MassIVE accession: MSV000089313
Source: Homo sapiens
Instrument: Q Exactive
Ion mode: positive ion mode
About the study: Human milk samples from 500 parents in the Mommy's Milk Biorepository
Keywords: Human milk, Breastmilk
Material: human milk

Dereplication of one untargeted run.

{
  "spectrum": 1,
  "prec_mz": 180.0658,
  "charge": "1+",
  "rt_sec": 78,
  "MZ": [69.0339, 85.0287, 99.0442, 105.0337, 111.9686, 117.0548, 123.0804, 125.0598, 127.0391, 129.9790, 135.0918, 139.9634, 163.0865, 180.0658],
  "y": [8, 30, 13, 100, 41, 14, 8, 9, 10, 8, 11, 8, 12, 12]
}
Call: Ion formula C9H10NO3+; adduct and structure open.
Peak assignments: m/z 180.0658 precursor; m/z 127.0391 C6H7O3+; m/z 125.0598 C7H9O2+; m/z 105.0337 C7H5O+; m/z 99.0442 C5H7O2+; m/z 85.0287 C4H5O2+; m/z 69.0339 C4H5O+

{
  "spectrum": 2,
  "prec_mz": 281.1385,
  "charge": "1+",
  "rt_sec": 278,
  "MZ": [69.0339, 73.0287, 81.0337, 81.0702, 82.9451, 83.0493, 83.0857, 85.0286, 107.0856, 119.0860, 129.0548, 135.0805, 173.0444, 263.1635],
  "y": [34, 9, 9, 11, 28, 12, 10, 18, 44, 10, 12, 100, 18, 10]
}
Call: Ion formula C15H21O5+; adduct and structure open.
Candidates for C15H22O6 [M+H-H2O]+, with the chance of each: Cc1ccc(C2OC(CO)C(O)C(C(O)CO)O2)cc1C, p=27%; Cc1ccc(C2OCC(O)C(C(O)C(O)CO)O2)cc1C, p=9%; Cc1ccc(C2OCC(O)C(C(O)C(O)CO)O2)c(C)c1, p=7%; other, p=57%
Peak assignments: m/z 173.0444 C7H9O5+; m/z 135.0805 C9H11O+; m/z 129.0548 C6H9O3+; m/z 119.0860 C9H11+; m/z 107.0856 C8H11+; m/z 85.0286 C4H5O2+; m/z 83.0857 C6H11+; m/z 83.0493 C5H7O+; m/z 81.0702 C6H9+; m/z 81.0337 C5H5O+; m/z 73.0287 C3H5O2+; m/z 69.0339 C4H5O+

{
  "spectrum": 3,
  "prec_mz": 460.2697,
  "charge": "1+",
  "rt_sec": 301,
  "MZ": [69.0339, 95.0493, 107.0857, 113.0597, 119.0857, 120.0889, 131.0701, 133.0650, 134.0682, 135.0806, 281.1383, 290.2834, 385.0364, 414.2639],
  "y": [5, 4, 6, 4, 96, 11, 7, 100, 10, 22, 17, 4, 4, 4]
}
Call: Ion C26H38NO6+, likely [M+NH4]+ of C26H34O6; structure open.
Peak assignments: m/z 281.1383 C15H21O5+; m/z 135.0806 C9H11O+; m/z 133.0650 C9H9O+; m/z 131.0701 C6H11O3+; m/z 119.0857 C9H11+; m/z 107.0857 C8H11+; m/z 95.0493 C6H7O+; m/z 69.0339 C4H5O+
